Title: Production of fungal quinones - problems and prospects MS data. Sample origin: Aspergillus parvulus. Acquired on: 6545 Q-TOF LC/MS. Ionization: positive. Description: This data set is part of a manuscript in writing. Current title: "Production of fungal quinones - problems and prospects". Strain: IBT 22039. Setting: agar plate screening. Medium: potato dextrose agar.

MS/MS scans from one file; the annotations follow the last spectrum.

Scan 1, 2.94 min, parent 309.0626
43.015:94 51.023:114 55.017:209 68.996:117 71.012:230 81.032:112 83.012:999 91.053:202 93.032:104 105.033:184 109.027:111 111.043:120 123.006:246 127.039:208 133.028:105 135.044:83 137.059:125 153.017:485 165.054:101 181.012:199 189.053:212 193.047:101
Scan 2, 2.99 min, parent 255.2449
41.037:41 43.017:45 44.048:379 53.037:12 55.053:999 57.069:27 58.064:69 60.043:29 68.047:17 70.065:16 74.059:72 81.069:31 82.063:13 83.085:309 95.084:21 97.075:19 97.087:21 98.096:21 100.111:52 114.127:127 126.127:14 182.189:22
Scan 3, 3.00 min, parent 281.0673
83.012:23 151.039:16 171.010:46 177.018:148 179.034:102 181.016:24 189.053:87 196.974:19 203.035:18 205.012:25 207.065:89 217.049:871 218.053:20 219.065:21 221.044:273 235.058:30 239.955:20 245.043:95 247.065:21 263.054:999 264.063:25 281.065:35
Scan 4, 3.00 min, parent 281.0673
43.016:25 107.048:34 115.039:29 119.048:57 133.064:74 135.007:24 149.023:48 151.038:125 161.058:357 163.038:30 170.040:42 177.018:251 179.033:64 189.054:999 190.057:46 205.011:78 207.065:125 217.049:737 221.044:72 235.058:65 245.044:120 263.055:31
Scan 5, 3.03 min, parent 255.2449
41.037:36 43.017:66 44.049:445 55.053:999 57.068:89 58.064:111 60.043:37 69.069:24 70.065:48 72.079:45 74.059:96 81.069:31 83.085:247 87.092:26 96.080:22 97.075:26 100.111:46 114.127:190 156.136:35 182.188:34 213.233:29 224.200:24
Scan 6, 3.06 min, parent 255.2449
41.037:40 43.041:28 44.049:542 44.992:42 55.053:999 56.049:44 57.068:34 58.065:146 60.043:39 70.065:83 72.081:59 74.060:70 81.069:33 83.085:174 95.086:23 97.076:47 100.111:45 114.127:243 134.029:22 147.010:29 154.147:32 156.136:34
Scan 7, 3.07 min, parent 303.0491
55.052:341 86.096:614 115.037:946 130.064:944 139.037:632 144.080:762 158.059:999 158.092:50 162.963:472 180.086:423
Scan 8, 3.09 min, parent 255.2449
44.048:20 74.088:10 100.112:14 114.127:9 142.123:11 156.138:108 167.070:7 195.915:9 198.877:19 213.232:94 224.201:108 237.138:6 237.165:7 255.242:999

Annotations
1 (309.0626): C14H13O8+; most likely C14H12O8 as [M+H]+. No structure assigned.
Fragment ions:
- 193.047 = C10H9O4+
- 189.053 = C11H9O3+
- 181.012 = C8H5O5+
- 165.054 = C9H9O3+
- 153.017 = C7H5O4+
- 137.059 = C8H9O2+
- 135.044 = C8H7O2+
- 133.028 = C8H5O2+
- 127.039 = C6H7O3+
- 111.043 = C6H7O2+
- 109.027 = C6H5O2+
- 105.033 = C7H5O+
- 91.053 = C7H7+
- 83.012 = C4H3O2+
- 71.012 = C3H3O2+
- 68.996 = C3HO2+
- 55.017 = C3H3O+
- 51.023 = C4H3+
2 (255.2449): C15H31N2O+; most likely C15H30N2O as [M+H]+. No structure assigned.
Fragment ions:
- 114.127 = C7H16N+
- 100.111 = C6H14N+
- 83.085 = C6H11+
- 74.059 = C3H8NO+
- 58.064 = C3H8N+
- 55.053 = C4H7+
- 44.048 = C2H6N+
- 43.017 = C2H3O+
3 (281.0673): C13H13O7+; most likely C13H12O7 as [M+H]+. No structure assigned.
Fragment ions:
- 281.065 = C13H13O7+ precursor
- 263.054 = C13H11O6+
- 245.043 = C13H9O5+
- 221.044 = C11H9O5+
- 207.065 = C11H11O4+
- 189.053 = C11H9O3+
- 177.018 = C9H5O4+
4 (281.0673): C13H13O7+; most likely C13H12O7 as [M+H]+. No structure assigned.
Fragment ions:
- 245.044 = C13H9O5+
- 235.058 = C12H11O5+
- 221.044 = C11H9O5+
- 207.065 = C11H11O4+
- 189.054 = C11H9O3+
- 179.033 = C9H7O4+
- 161.058 = C10H9O2+
- 151.038 = C8H7O3+
- 149.023 = C8H5O3+
- 133.064 = C9H9O+
- 119.048 = C8H7O+
5 (255.2449): C15H31N2O+; most likely C15H30N2O as [M+H]+. No structure assigned.
Fragment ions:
- 114.127 = C7H16N+
- 100.111 = C6H14N+
- 83.085 = C6H11+
- 74.059 = C3H8NO+
- 70.065 = C4H8N+
- 58.064 = C3H8N+
- 55.053 = C4H7+
- 44.049 = C2H6N+
- 43.017 = C2H3O+
6 (255.2449): C15H31N2O+; most likely C15H30N2O as [M+H]+. No structure assigned.
Fragment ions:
- 114.127 = C7H16N+
- 100.111 = C6H14N+
- 97.076 = C5H9N2+
- 83.085 = C6H11+
- 74.060 = C3H8NO+
- 72.081 = C4H10N+
- 70.065 = C4H8N+
- 58.065 = C3H8N+
- 56.049 = C3H6N+
- 55.053 = C4H7+
- 44.049 = C2H6N+
7 (303.0491): Level 4: C8H10ClF3N4O3 | [M+H]+.
8 (255.2449): The ion is C15H31N2O+.
Fragment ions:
- 255.242 = C15H31N2O+ precursor
- 213.232 = C13H29N2+
- 156.138 = C9H18NO+
- 114.127 = C7H16N+
- 100.112 = C6H14N+
- 44.048 = C2H6N+
